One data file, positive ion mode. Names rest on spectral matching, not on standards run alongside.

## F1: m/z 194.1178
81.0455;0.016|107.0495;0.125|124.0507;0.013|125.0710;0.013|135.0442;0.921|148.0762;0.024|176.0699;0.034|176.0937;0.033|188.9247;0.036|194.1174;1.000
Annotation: Composition C11H16NO2+; not identified further. (p = 0.99). RT = 237 s.
Assigned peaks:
107.0495: C7H7O+ (C4H9NO lost)
135.0442: C8H7O2+ (C3H9N lost)
194.1174: precursor

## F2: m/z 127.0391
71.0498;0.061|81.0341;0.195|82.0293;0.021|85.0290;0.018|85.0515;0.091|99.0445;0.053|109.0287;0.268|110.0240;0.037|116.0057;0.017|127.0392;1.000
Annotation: Composition C6H7O3+; not identified further. (p = 1.00). RT = 167 s.
Assigned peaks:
71.0498: C4H7O+ (C2O2 lost)
81.0341: C5H5O+ (CH2O2 lost)
85.0290: C4H5O2+ (C2H2O lost)
99.0445: C5H7O2+ (CO lost)
109.0287: C6H5O2+ (H2O lost)
127.0392: precursor

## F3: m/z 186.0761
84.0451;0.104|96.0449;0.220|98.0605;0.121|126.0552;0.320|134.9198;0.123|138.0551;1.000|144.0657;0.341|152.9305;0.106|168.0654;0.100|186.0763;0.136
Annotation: Composition C8H12NO4+; not identified further. Class: Organooxygen compounds. (p = 1.00). RT = 171 s.
Assigned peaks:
84.0451: C4H6NO+
96.0449: C5H6NO+ (C3H6O3 lost)
98.0605: C5H8NO+ (C3H4O3 lost)
126.0552: C6H8NO2+ (C2H4O2 lost)
138.0551: C7H8NO2+ (CH4O2 lost)
144.0657: C6H10NO3+ (C2H2O lost)
168.0654: C8H10NO3+ (H2O lost)
186.0763: precursor

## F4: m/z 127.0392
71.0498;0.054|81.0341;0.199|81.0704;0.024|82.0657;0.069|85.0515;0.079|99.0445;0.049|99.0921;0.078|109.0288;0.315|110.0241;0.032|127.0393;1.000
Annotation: Composition C6H7O3+; not identified further. (p = 1.00). RT = 240 s.
Assigned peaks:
71.0498: C4H7O+ (C2O2 lost)
81.0341: C5H5O+ (CH2O2 lost)
99.0445: C5H7O2+ (CO lost)
109.0288: C6H5O2+ (H2O lost)
127.0393: precursor

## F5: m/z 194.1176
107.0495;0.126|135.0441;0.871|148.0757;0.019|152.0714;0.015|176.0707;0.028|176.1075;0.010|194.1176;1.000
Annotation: Composition C11H16NO2+; not identified further. (p = 1.00). RT = 309 s.
Assigned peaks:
107.0495: C7H7O+ (C4H9NO lost)
135.0441: C8H7O2+ (C3H9N lost)
194.1176: precursor

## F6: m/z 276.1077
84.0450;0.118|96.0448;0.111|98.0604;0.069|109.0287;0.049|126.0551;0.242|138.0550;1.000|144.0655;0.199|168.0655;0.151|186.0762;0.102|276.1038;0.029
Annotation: Composition C11H18NO7+; not identified further. Class: Organooxygen compounds. (p = 1.00). RT = 246 s.
Assigned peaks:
84.0450: C4H6NO+
96.0448: C5H6NO+
98.0604: C5H8NO+
109.0287: C6H5O2+
126.0551: C6H8NO2+
138.0550: C7H8NO2+
144.0655: C6H10NO3+
168.0655: C8H10NO3+
186.0762: C8H12NO4+ (C3H6O3 lost)

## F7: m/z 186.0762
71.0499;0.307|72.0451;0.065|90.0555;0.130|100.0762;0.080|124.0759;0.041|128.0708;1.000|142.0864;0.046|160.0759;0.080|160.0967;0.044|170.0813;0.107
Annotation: Composition C8H12NO4+; not identified further. (p = 1.00). RT = 222 s.
Assigned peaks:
71.0499: C4H7O+
72.0451: C3H6NO+
90.0555: C3H8NO2+ (C5H4O2 lost)
100.0762: C5H10NO+ (C3H2O3 lost)
124.0759: C7H10NO+ (CH2O3 lost)
128.0708: C6H10NO2+ (C2H2O2 lost)
142.0864: C7H12NO2+ (CO2 lost)

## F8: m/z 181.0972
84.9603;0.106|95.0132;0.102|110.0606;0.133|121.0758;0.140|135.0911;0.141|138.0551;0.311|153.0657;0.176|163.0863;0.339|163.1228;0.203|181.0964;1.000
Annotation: Composition C9H13N2O2+; not identified further. (p = 0.99). RT = 307 s.
Assigned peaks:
95.0132: C5H3O2+ (C4H10N2 lost)
110.0606: C6H8NO+ (C3H5NO lost)
121.0758: C7H9N2+ (C2H4O2 lost)
135.0911: C8H11N2+ (CH2O2 lost)
138.0551: C7H8NO2+ (C2H5N lost)
153.0657: C7H9N2O2+ (C2H4 lost)
163.0863: C9H11N2O+ (H2O lost)
181.0964: precursor

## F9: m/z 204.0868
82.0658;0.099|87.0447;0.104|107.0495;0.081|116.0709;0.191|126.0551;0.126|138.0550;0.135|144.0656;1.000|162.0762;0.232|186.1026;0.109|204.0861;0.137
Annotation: Composition C8H14NO5+; not identified further. (p = 1.00). RT = 215 s.
Assigned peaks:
82.0658: C5H8N+
87.0447: C4H7O2+
107.0495: C7H7O+ (CH7NO4 lost)
116.0709: C5H10NO2+ (C3H4O3 lost)
126.0551: C6H8NO2+ (C2H6O3 lost)
138.0550: C7H8NO2+ (CH6O3 lost)
144.0656: C6H10NO3+ (C2H4O2 lost)
162.0762: C6H12NO4+ (C2H2O lost)
204.0861: precursor

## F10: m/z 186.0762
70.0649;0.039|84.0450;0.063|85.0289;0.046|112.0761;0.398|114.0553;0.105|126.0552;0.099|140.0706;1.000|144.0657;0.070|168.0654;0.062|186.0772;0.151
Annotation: Composition C8H12NO4+; not identified further. (p = 1.00). RT = 293 s.
Assigned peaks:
84.0450: C4H6NO+
85.0289: C4H5O2+
112.0761: C6H10NO+ (C2H2O3 lost)
114.0553: C5H8NO2+ (C3H4O2 lost)
126.0552: C6H8NO2+ (C2H4O2 lost)
140.0706: C7H10NO2+ (CH2O2 lost)
144.0657: C6H10NO3+ (C2H2O lost)
168.0654: C8H10NO3+ (H2O lost)
186.0772: precursor

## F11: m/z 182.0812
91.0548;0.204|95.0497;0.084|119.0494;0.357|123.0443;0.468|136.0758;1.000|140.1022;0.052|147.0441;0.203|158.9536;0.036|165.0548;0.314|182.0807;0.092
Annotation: C9H11NO3, seen as [M+H]+. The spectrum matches Tyrosine, NC(Cc1ccc(O)cc1)C(=O)O (MSI level 2). Stereochemistry is not determined. Belongs to Carboxylic acids and derivatives. RT = 92 s.
Assigned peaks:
91.0548: C7H7+ (C2H5NO3 lost)
95.0497: C6H7O+ (C3H5NO2 lost)
119.0494: C8H7O+ (CH5NO2 lost)
123.0443: C7H7O2+ (C2H5NO lost)
136.0758: C8H10NO+ (CH2O2 lost)
147.0441: C9H7O2+ (H2O + NH3 lost)
165.0548: C9H9O3+ (NH3 lost)
182.0807: precursor

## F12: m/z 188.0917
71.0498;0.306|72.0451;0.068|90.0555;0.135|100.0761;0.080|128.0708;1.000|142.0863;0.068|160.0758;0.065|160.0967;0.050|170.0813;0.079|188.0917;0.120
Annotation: Likely formula C8H13NO4 ([M+H]+, ion C8H14NO4+). (p = 0.75). RT = 277 s.
Assigned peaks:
71.0498: C4H7O+
72.0451: C3H6NO+
90.0555: C3H8NO2+ (C5H6O2 lost)
100.0761: C5H10NO+ (C3H4O3 lost)
128.0708: C6H10NO2+ (C2H4O2 lost)
142.0863: C7H12NO2+ (CH2O2 lost)
160.0967: C7H14NO3+ (CO lost)
170.0813: C8H12NO3+ (H2O lost)
188.0917: precursor

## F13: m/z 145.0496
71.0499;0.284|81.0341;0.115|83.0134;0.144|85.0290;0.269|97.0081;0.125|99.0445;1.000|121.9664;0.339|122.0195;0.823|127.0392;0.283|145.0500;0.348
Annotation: Composition C6H9O4+; not identified further. (p = 1.00). RT = 237 s.
Assigned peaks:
71.0499: C4H7O+ (C2H2O3 lost)
81.0341: C5H5O+ (CH2O2 + H2O lost)
83.0134: C4H3O2+ (C2H6O2 lost)
85.0290: C4H5O2+ (C2H4O2 lost)
99.0445: C5H7O2+ (CH2O2 lost)
127.0392: C6H7O3+ (H2O lost)
145.0500: precursor

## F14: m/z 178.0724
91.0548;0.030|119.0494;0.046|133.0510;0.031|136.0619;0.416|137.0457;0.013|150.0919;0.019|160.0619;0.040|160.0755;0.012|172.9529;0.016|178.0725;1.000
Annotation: Likely formula C7H7N5O ([M+H]+, ion C7H8N5O+). (p = 0.97). RT = 258 s.
Assigned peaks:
133.0510: C6H5N4+ (CH3NO lost)
136.0619: C5H6N5+ (C2H2O lost)
160.0619: C7H6N5+ (H2O lost)
178.0725: precursor

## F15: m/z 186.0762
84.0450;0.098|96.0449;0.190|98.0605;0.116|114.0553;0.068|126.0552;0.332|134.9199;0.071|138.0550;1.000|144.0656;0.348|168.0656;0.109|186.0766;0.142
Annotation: Composition C8H12NO4+; not identified further. Class: Organooxygen compounds. (p = 1.00). RT = 202 s.
Assigned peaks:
84.0450: C4H6NO+
96.0449: C5H6NO+ (C3H6O3 lost)
98.0605: C5H8NO+ (C3H4O3 lost)
114.0553: C5H8NO2+ (C3H4O2 lost)
126.0552: C6H8NO2+ (C2H4O2 lost)
138.0550: C7H8NO2+ (CH4O2 lost)
144.0656: C6H10NO3+ (C2H2O lost)
168.0656: C8H10NO3+ (H2O lost)
186.0766: precursor

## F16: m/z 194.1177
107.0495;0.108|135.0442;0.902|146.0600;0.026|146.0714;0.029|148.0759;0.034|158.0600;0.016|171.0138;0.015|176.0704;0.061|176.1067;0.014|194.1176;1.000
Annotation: Composition C11H16NO2+; not identified further. (p = 1.00). RT = 261 s.
Assigned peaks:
107.0495: C7H7O+ (C4H9NO lost)
135.0442: C8H7O2+ (C3H9N lost)
194.1176: precursor

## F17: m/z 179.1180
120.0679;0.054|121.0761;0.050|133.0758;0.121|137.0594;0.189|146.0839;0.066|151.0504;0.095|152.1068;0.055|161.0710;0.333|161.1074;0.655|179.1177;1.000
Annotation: Composition C10H15N2O+; not identified further. (p = 0.97). RT = 280 s.
Assigned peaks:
121.0761: C7H9N2+ (C3H6O lost)
133.0758: C8H9N2+ (C2H6O lost)
146.0839: C9H10N2+•
152.1068: C9H14NO+ (HCN lost)
161.1074: C10H13N2+ (H2O lost)
179.1177: precursor

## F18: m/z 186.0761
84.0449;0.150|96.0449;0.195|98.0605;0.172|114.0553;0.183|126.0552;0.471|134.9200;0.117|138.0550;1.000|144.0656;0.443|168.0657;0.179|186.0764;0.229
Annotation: Composition C8H12NO4+; not identified further. Class: Organooxygen compounds. (p = 1.00). RT = 250 s.
Assigned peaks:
84.0449: C4H6NO+
96.0449: C5H6NO+ (C3H6O3 lost)
98.0605: C5H8NO+ (C3H4O3 lost)
114.0553: C5H8NO2+ (C3H4O2 lost)
126.0552: C6H8NO2+ (C2H4O2 lost)
138.0550: C7H8NO2+ (CH4O2 lost)
144.0656: C6H10NO3+ (C2H2O lost)
168.0657: C8H10NO3+ (H2O lost)
186.0764: precursor

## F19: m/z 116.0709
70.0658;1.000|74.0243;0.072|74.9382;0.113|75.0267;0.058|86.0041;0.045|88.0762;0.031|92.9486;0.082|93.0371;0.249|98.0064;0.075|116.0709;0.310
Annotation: Likely formula C5H9NO2 ([M+H]+, ion C5H10NO2+). (p = 0.94). RT = 214 s.
Assigned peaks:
70.0658: C4H8N+ (CH2O2 lost)
74.0243: C2H4NO2+ (C3H6 lost)
116.0709: precursor
Chance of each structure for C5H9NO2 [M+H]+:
Proline, O=C(O)C1CCCN1 0.39
not listed 0.61

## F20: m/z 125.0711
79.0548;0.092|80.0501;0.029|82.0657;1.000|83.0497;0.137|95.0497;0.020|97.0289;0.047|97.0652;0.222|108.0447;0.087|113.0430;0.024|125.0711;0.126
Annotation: Composition C6H9N2O+; not identified further. (p = 0.98). RT = 308 s.
Assigned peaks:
82.0657: C5H8N+ (HNCO lost)
83.0497: C5H7O+ (CH2N2 lost)
108.0447: C6H6NO+ (NH3 lost)
125.0711: precursor

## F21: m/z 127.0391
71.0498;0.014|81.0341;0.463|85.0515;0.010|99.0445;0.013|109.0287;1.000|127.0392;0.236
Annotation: Composition C6H7O3+; not identified further. (p = 1.00). RT = 312 s.
Assigned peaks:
81.0341: C5H5O+ (CH2O2 lost)
109.0287: C6H5O2+ (H2O lost)
127.0392: precursor

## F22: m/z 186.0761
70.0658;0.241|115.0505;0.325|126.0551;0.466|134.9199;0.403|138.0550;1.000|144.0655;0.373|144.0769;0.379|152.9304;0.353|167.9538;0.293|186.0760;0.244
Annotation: Composition C8H12NO4+; not identified further. (p = 1.00). RT = 135 s.
Assigned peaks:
70.0658: C4H8N+
126.0551: C6H8NO2+ (C2H4O2 lost)
138.0550: C7H8NO2+ (CH4O2 lost)
144.0655: C6H10NO3+ (C2H2O lost)
186.0760: precursor

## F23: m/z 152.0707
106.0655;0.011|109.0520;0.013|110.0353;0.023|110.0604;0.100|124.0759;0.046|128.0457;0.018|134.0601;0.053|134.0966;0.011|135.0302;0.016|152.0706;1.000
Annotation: Composition C8H10NO2+; not identified further. (p = 0.99). RT = 189 s.
Assigned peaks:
106.0655: C7H8N+ (CH2O2 lost)
109.0520: C6H7NO+•
110.0604: C6H8NO+ (C2H2O lost)
124.0759: C7H10NO+ (CO lost)
134.0601: C8H8NO+ (H2O lost)
152.0706: precursor

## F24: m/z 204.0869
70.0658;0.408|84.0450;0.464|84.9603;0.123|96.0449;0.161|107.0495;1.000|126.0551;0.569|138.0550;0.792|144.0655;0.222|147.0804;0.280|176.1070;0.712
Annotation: Composition C8H14NO5+; not identified further. (p = 1.00). RT = 240 s.
Assigned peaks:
70.0658: C4H8N+
84.0450: C4H6NO+
96.0449: C5H6NO+
107.0495: C7H7O+ (CH7NO4 lost)
126.0551: C6H8NO2+ (C2H6O3 lost)
138.0550: C7H8NO2+ (CH6O3 lost)
144.0655: C6H10NO3+ (C2H4O2 lost)

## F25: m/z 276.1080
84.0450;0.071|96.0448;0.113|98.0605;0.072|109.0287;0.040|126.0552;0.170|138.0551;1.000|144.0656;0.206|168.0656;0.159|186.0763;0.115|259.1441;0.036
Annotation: Composition C11H18NO7+; not identified further. Class: Organooxygen compounds. (p = 1.00). RT = 314 s.
Assigned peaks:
84.0450: C4H6NO+
96.0448: C5H6NO+
98.0605: C5H8NO+
109.0287: C6H5O2+
126.0552: C6H8NO2+
138.0551: C7H8NO2+
144.0656: C6H10NO3+
168.0656: C8H10NO3+
186.0763: C8H12NO4+ (C3H6O3 lost)

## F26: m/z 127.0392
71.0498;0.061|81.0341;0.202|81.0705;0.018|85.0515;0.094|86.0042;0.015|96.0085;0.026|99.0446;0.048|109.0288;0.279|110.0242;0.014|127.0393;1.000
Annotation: Composition C6H7O3+; not identified further. (p = 1.00). RT = 216 s.
Assigned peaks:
71.0498: C4H7O+ (C2O2 lost)
81.0341: C5H5O+ (CH2O2 lost)
99.0446: C5H7O2+ (CO lost)
109.0288: C6H5O2+ (H2O lost)
127.0393: precursor

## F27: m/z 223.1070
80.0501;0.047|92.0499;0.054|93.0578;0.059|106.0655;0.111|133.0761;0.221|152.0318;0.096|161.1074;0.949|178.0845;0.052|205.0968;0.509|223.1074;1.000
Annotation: Likely formula C11H14N2O3 ([M+H]+, ion C11H15N2O3+). (p = 0.97). RT = 156 s.
Assigned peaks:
80.0501: C5H6N+
92.0499: C6H6N+
106.0655: C7H8N+
133.0761: C8H9N2+ (C3H6O3 lost)
161.1074: C10H13N2+ (CH2O3 lost)
205.0968: C11H13N2O2+ (H2O lost)
223.1074: precursor

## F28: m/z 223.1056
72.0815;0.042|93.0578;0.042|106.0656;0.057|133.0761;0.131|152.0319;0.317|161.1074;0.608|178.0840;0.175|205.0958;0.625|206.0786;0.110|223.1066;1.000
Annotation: Likely formula C9H16N2O3 ([M+Na]+, ion C9H16N2NaO3+). Class: Carboxylic acids and derivatives. (p = 0.96). RT = 149 s.
Assigned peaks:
72.0815: C4H10N+
106.0656: C7H8N+
133.0761: C8H9N2+ (CH7NaO3 lost)
152.0319: C5H7NNaO3+ (C4H9N lost)
178.0840: C8H13NNaO2+ (CH3NO lost)
205.0958: C9H14N2NaO2+ (H2O lost)
206.0786: C9H13NNaO3+ (NH3 lost)
223.1066: precursor

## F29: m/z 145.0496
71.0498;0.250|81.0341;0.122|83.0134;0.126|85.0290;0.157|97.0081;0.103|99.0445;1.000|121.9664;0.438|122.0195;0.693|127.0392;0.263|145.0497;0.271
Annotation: Composition C6H9O4+; not identified further. (p = 1.00). RT = 182 s.
Assigned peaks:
71.0498: C4H7O+ (C2H2O3 lost)
81.0341: C5H5O+ (CH2O2 + H2O lost)
83.0134: C4H3O2+ (C2H6O2 lost)
85.0290: C4H5O2+ (C2H4O2 lost)
99.0445: C5H7O2+ (CH2O2 lost)
127.0392: C6H7O3+ (H2O lost)
145.0497: precursor

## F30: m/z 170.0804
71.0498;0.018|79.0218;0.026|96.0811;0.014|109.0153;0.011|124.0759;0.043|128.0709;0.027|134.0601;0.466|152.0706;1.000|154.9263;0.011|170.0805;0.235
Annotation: Likely formula C8H11NO3 ([M+H]+, ion C8H12NO3+). (p = 0.97). RT = 94 s.
Assigned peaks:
124.0759: C7H10NO+ (CH2O2 lost)
134.0601: C8H8NO+ (2 H2O lost)
152.0706: C8H10NO2+ (H2O lost)
170.0805: precursor
Chance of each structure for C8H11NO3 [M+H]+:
pyridoxine, Cc1ncc(CO)c(CO)c1O 0.36
1-[3,4-bis(hydroxymethyl)-1H-pyrrol-2-yl]ethanone, CC(=O)c1[nH]cc(CO)c1CO 0.05
not listed 0.59

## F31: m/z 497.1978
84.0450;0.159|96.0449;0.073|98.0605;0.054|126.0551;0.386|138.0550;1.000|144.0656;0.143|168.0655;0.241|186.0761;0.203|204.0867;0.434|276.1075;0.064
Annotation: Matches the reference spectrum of (NAG)(NAM)-None. Formula C19H32N2O13, ion [M+H]+, structure CC(=O)NC1C(OC2C(CO)OC(O)C(NC(C)=O)C2OC(C)C(=O)O)OC(CO)C(O)C1O. Compound class: Organic oxygen compounds / Organooxygen compounds. RT = 239 s.
Assigned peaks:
84.0450: C4H6NO+
98.0605: C5H8NO+
126.0551: C6H8NO2+
138.0550: C7H8NO2+
144.0656: C6H10NO3+
168.0655: C8H10NO3+
186.0761: C8H12NO4+
204.0867: C8H14NO5+ HexNAc oxonium
276.1075: C11H18NO7+ (*C1C(CO)OC(O)C(NC(C)=O)C1OC(C)C(=O)O)

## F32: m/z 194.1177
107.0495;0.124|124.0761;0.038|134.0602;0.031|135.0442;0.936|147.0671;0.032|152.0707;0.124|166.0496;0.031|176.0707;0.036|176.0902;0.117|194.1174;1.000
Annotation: Composition C11H16NO2+; not identified further. (p = 1.00). RT = 213 s.
Assigned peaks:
107.0495: C7H7O+ (C4H9NO lost)
124.0761: C7H10NO+ (C4H6O lost)
135.0442: C8H7O2+ (C3H9N lost)
152.0707: C8H10NO2+ (C3H6 lost)
194.1174: precursor
Chance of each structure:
isoproterenol, CC(C)NCC(O)c1ccc(O)c(O)c1 as [M+H-H2O]+ 0.14
2-phenyl-2-(propan-2-ylamino)acetic acid, CC(C)NC(C(=O)O)c1ccccc1 as [M+H]+ 0.06
(4-carboxyphenyl)methyl-trimethylazanium, C[N+](C)(C)Cc1ccc(C(=O)O)cc1 as [M]+ 0.05
2-phenyl-2-(propylamino)acetic acid, CCCNC(C(=O)O)c1ccccc1 as [M+H]+ 0.04
not listed 0.71

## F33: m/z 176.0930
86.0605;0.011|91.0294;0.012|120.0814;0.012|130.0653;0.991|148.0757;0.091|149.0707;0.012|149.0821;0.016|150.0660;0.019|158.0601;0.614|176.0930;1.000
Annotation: Unknown. RT = 300 s

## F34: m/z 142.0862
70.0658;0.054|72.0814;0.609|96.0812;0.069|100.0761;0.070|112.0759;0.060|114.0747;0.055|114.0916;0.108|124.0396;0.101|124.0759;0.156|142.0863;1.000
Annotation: Composition C7H12NO2+; not identified further. (p = 0.99). RT = 298 s.
Assigned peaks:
70.0658: C4H8N+ (C3H4O2 lost)
72.0814: C4H10N+ (C3H2O2 lost)
96.0812: C6H10N+ (CH2O2 lost)
100.0761: C5H10NO+ (C2H2O lost)
112.0759: C6H10NO+ (CH2O lost)
114.0916: C6H12NO+ (CO lost)
124.0759: C7H10NO+ (H2O lost)
142.0863: precursor

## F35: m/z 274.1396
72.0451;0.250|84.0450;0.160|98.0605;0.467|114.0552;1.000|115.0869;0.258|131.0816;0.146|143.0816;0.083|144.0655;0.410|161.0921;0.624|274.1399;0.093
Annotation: Likely formula C11H19N3O5 ([M+H]+, ion C11H20N3O5+). (p = 0.99). RT = 286 s.
Assigned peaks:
72.0451: C3H6NO+
84.0450: C4H6NO+
98.0605: C5H8NO+
114.0552: C5H8NO2+
115.0869: C5H11N2O+
131.0816: C5H11N2O2+
143.0816: C6H11N2O2+
144.0655: C6H10NO3+
161.0921: C6H13N2O3+
274.1399: precursor
Chance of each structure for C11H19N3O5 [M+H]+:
CNC(=O)CCC(NC(=O)CCNC(C)=O)C(=O)O (in silico) 0.13
CC(=O)NC(C)C(=O)NC(C)C(=O)NC(C)C(=O)O 0.12
not listed 0.75

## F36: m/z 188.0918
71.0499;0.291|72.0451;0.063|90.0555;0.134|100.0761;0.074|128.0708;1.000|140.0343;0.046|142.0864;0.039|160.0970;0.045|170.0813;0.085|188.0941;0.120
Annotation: Likely formula C8H13NO4 ([M+H]+, ion C8H14NO4+). (p = 0.75). RT = 196 s.
Assigned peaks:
71.0499: C4H7O+
72.0451: C3H6NO+
90.0555: C3H8NO2+ (C5H6O2 lost)
100.0761: C5H10NO+ (C3H4O3 lost)
128.0708: C6H10NO2+ (C2H4O2 lost)
140.0343: C6H6NO3+ (C2H8O lost)
160.0970: C7H14NO3+ (CO lost)
170.0813: C8H12NO3+ (H2O lost)
188.0941: precursor

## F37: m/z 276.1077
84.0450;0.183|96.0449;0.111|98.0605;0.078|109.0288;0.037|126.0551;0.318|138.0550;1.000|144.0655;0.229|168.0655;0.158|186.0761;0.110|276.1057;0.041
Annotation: Composition C11H18NO7+; not identified further. Class: Organooxygen compounds. (p = 1.00). RT = 221 s.
Assigned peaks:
84.0450: C4H6NO+
96.0449: C5H6NO+
98.0605: C5H8NO+
126.0551: C6H8NO2+
138.0550: C7H8NO2+
144.0655: C6H10NO3+
168.0655: C8H10NO3+
186.0761: C8H12NO4+ (C3H6O3 lost)
276.1057: precursor

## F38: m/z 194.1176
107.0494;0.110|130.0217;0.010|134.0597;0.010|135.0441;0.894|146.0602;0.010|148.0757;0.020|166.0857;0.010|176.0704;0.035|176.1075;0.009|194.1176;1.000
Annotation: Composition C11H16NO2+; not identified further. (p = 1.00). RT = 285 s.
Assigned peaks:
107.0494: C7H7O+ (C4H9NO lost)
135.0441: C8H7O2+ (C3H9N lost)
194.1176: precursor

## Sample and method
Instrument: Q Exactive
Study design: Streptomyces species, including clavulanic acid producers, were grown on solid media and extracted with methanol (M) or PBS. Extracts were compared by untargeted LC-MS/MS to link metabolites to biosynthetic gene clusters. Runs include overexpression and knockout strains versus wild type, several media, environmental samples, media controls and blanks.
Sample metadata: extract: methanol; run type: medium control; medium: MYM
Dataset: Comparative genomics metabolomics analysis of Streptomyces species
